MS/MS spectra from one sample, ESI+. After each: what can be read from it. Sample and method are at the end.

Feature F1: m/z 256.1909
(137.096,2.1) (180.138,51.4)[C11H18NO+ loss of C3H8O2] (198.149,100.0)[C11H20NO2+ loss of C3H6O] (256.191,42.2)[precursor]
Identity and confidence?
Likely formula C14H25NO3 ([M+H]+, ion C14H26NO3+). (p = 0.94). Eluted at 138 s.
Chance of each structure for C14H25NO3 [M+H]+: 19% CC(=O)CC(C)NCC1(CC(=O)O)CCCCC1 (in silico); 81% not listed

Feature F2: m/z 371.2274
(87.044,3.9) (89.060,100.0)[C4H9O2+] (133.086,49.0)[C6H13O3+] (177.112,10.8)[C8H17O4+] (371.229,2.5)[precursor]
Best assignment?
Ion formula C16H35O9+; adduct and structure open. Likely class: Organooxygen compounds. (p = 0.99). Eluted at 142 s.

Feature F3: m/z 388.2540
(87.044,3.7) (89.060,100.0)[C4H9O2+ (*CCOCCO)] (133.086,61.0)[C6H13O3+ (*CCOCCOCCO)] (177.112,17.0)[C8H17O4+ (*CCOCCOCCOCCO)] (283.175,2.5) (371.228,19.3)[C16H35O9+ loss of NH3]
What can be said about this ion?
Octaethylene glycol, OCCOCCOCCOCCOCCOCCOCCOCCO; C16H34O9, [M+NH4]+. No standard was run. Likely class: Organooxygen compounds. (p = 0.91). Eluted at 142 s.
Chance of each structure for C16H34O9 [M+NH4]+: 91% Octaethylene glycol, OCCOCCOCCOCCOCCOCCOCCOCCO; 9% not listed

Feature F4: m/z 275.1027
(61.911,1.1) (70.065,7.0)[C4H8N+] (84.081,5.0)[C5H10N+] (86.097,4.3) (108.045,2.7)[C6H6NO+] (120.081,1.6)[C8H10N+] (123.044,2.4)[C7H7O2+] (126.127,1.4) (129.103,1.4) (158.007,3.7) (159.092,1.5)[C10H11N2+] (187.075,1.6)[C12H11O2+ loss of C2H4N2O2] (199.087,1.7)[C12H11N2O+ loss of C2H4O3] (215.082,35.3)[C12H11N2O2+ loss of C2H4O2] (216.089,18.7)[C12H12N2O2+•] (229.098,16.1)[C13H13N2O2+ loss of CH2O2] (230.105,3.5) (231.112,2.6) (257.093,26.4)[C14H13N2O3+ loss of H2O] (275.103,100.0)[precursor]
Best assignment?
Ion formula C14H15N2O4+; adduct and structure open. (p = 0.95). Eluted at 144 s.

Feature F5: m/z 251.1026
(70.065,3.6)[C4H8N+] (72.081,4.7)[C4H10N+] (84.081,2.3)[C5H10N+] (86.097,9.0) (95.085,1.8) (96.044,3.1)[C5H6NO+] (110.071,2.1) (119.085,1.6) (120.081,2.0) (136.076,2.8)[C8H10NO+] (163.087,8.6)[C9H11N2O+ loss of C3H4O3] (205.098,12.2)[C11H13N2O2+ loss of CH2O2] (207.077,35.7)[C10H11N2O3+ loss of C2H4O] (218.069,3.0) (223.109,1.9) (233.092,52.3)[C12H13N2O3+ loss of H2O] (237.087,3.2)[C11H13N2O4+ loss of CH2] (251.103,100.0)[precursor]
What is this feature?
Ion formula C12H15N2O4+; adduct and structure open. (p = 0.96). Eluted at 144 s.

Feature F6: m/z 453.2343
(70.065,15.9)[C4H8N+] (72.081,15.1)[C4H10N+] (74.060,4.7)[C3H8NO+] (84.045,4.6)[C4H6NO+] (84.081,9.7)[C5H10N+] (86.096,13.4)[C5H12N+] (101.071,3.7) (116.071,7.2)[C5H10NO2+] (120.081,100.0)[C8H10N+] (124.019,3.4) (129.103,6.5)[C6H13N2O+] (136.076,8.4)[C8H10NO+] (141.067,2.9) (157.142,2.9) (161.092,5.8)[C6H13N2O3+] (170.191,2.9) (189.087,7.8)[C7H13N2O4+] (207.113,7.5)[C11H15N2O2+] (256.890,3.4) (265.155,27.1)[C14H21N2O3+] (318.145,5.7)[C16H20N3O4+]
Which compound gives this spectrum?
Likely formula C21H32N4O7 ([M+H]+, ion C21H33N4O7+). Likely class: Polypeptides. (p = 0.92). Eluted at 145 s.
Chance of each structure for C21H32N4O7 [M+H]+: 17% CC(C)C(NC(=O)C(Cc1ccccc1)NC(=O)C(CO)NC(=O)C(N)C(C)O)C(=O)O (in silico); 83% not listed

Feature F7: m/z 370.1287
(70.065,6.6)[C4H8N+] (72.081,3.3) (84.081,5.8)[C5H10N+] (86.096,5.8)[C5H12N+] (110.071,11.0) (116.071,2.4) (120.081,3.2) (154.123,2.7) (156.077,5.0) (175.063,6.8) (250.086,4.6)[C16H12NO2+] (251.070,13.3)[C16H11O3+] (278.081,21.1)[C17H12NO3+ loss of C3H8O3] (279.066,17.2)[C17H11O4+ loss of C3H9NO2] (293.082,5.4)[C18H13O4+ loss of C2H7NO2] (296.092,50.2)[C17H14NO4+ loss of C3H6O2] (303.065,2.7) (310.108,6.7)[C18H16NO4+ loss of C2H4O2] (320.091,3.1) (324.228,2.9) (338.102,100.0)[C19H16NO5+ loss of CH4O] (370.128,35.7)[precursor]
Which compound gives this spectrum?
Best formula C20H19NO6 as [M+H]+; not identified further. Eluted at 145 s.

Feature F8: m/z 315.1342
(61.934,3.1) (66.096,3.3) (69.070,3.9)[C5H9+] (70.065,23.8)[C4H8N+] (70.069,3.8) (72.081,11.5)[C4H10N+] (83.086,4.2)[C6H11+] (84.081,21.0)[C5H10N+] (86.097,37.1)[C5H12N+] (96.044,42.3)[C5H6NO+] (107.049,3.8)[C7H7O+] (107.142,3.9) (116.071,10.9)[C5H10NO2+] (120.081,13.8)[C8H10N+] (123.044,9.0)[C7H7O2+] (129.103,6.0)[C6H13N2O+] (146.096,30.9)[C10H12N+] (192.101,13.7)[C11H14NO2+] (255.063,5.4) (269.128,10.2)[C16H17N2O2+ loss of CH2O2] (315.135,100.0)[precursor]
Best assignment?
Ion formula C17H19N2O4+; adduct and structure open. Likely class: Carboxylic acids and derivatives. (p = 0.97). Eluted at 146 s.
Chance of each structure for C17H19N2O4 [M]+: 20% CC(C(=O)NC(Cc1ccccc1)C(=O)O)[n+]1cccc(O)c1 (in silico); 80% not listed

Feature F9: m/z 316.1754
(70.065,2.9) (84.081,2.1) (86.096,16.9)[C5H12N+] (97.028,4.8)[C5H5O2+] (130.065,11.0)[C9H8N+] (154.123,52.0)[C9H16NO+] (156.102,3.6) (157.134,18.0) (166.123,48.6)[C10H16NO+] (185.128,4.3) (196.133,100.0)[C11H18NO2+] (220.133,41.0)[C13H18NO2+ loss of C2H8O4] (232.133,4.6)[C14H18NO2+ loss of CH8O4] (250.144,11.4)[C14H20NO3+ loss of CH6O3] (262.144,14.3)[C15H20NO3+ loss of 3 H2O] (280.155,12.6)[C15H22NO4+ loss of 2 H2O] (298.165,7.4)[C15H24NO5+ loss of H2O] (316.179,15.9)[precursor]
What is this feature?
Likely formula C15H25NO6 ([M+H]+, ion C15H26NO6+). (p = 0.85). Eluted at 147 s.

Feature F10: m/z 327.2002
(70.065,7.2) (72.081,2.6) (84.044,3.8) (84.081,4.4) (86.096,9.3) (87.044,2.4) (87.055,2.2) (89.060,100.0)[C4H9O2+ (*CCOCCO)] (107.070,2.5) (116.071,2.8) (120.081,6.2) (123.044,23.9)[C7H7O2+] (130.086,2.0) (133.086,52.9)[C6H13O3+ (*CCOCCOCCO)] (147.044,3.5) (149.060,3.9) (163.075,4.1)[C10H11O2+] (165.055,3.2) (177.112,8.5)[C8H17O4+ (*CCOCCOCCOCCO)] (205.086,3.0) (239.147,2.1) (267.066,4.0) (309.113,3.5)
What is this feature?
heptaethylene glycol, OCCOCCOCCOCCOCCOCCOCCO; C14H30O8, [M+H]+. No standard was run. Likely class: Organooxygen compounds. (p = 0.94). Eluted at 149 s.
Chance of each structure for C14H30O8 [M+H]+: 94% heptaethylene glycol, OCCOCCOCCOCCOCCOCCOCCO; 6% not listed

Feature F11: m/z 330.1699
(72.081,2.4) (84.081,2.7) (86.096,3.8) (107.049,34.7)[C7H7O+] (123.044,100.0)[C7H7O2+] (149.060,31.3)[C9H9O2+] (150.091,32.2)[C9H12NO+] (166.086,85.5)[C9H12NO2+] (330.171,12.7)[precursor]
Best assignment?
Ion formula C19H24NO4+; adduct and structure open. (p = 0.99). Eluted at 150 s.

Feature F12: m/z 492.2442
(60.045,4.7)[C2H6NO+] (70.065,9.3)[C4H8N+] (72.081,15.6)[C4H10N+] (74.060,27.3)[C3H8NO+] (84.044,10.7)[C4H6NO+] (84.081,4.2)[C5H10N+] (86.097,7.9)[C5H12N+] (87.044,4.1)[C4H7O2+] (87.055,4.0) (89.060,13.5)[C4H9O2+] (103.039,15.5)[C4H7O3+] (104.042,3.8) (114.091,5.6)[C6H12NO+] (130.065,4.7)[C9H8N+] (132.081,4.5)[C9H10N+] (133.086,5.8)[C6H13O3+] (159.093,10.9) (159.113,86.4)[C7H15N2O2+] (187.108,54.6)[C8H15N2O3+] (188.070,67.2)[C11H10NO2+] (201.123,4.2)[C9H17N2O3+] (205.097,58.1)[C11H13N2O2+] (215.139,5.3)[C10H19N2O3+] (245.092,13.3)[C13H13N2O3+] (260.139,6.0)[C14H18N3O2+] (288.157,23.2) (306.145,100.0)[C15H20N3O4+] (474.236,4.1)[C23H32N5O6+ loss of H2O]
Annotation?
Likely formula C23H33N5O7 ([M+H]+, ion C23H34N5O7+). (p = 0.98). Eluted at 156 s.
Chance of each structure for C23H33N5O7 [M+H]+: 21% CC(C)C(NC(=O)C(N)CO)C(=O)NC(C(=O)NC(Cc1c[nH]c2ccccc12)C(=O)O)C(C)O (in silico); 79% not listed

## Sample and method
Sample origin: Homo sapiens
Acquired on: Q Exactive
Treatment: Rox diet
Material: feces
Time: day 0 of diet
Clinical group: rheumatoid arthritis
Data set: Pilot Data - Human Rheumatoid arthritis
Accession: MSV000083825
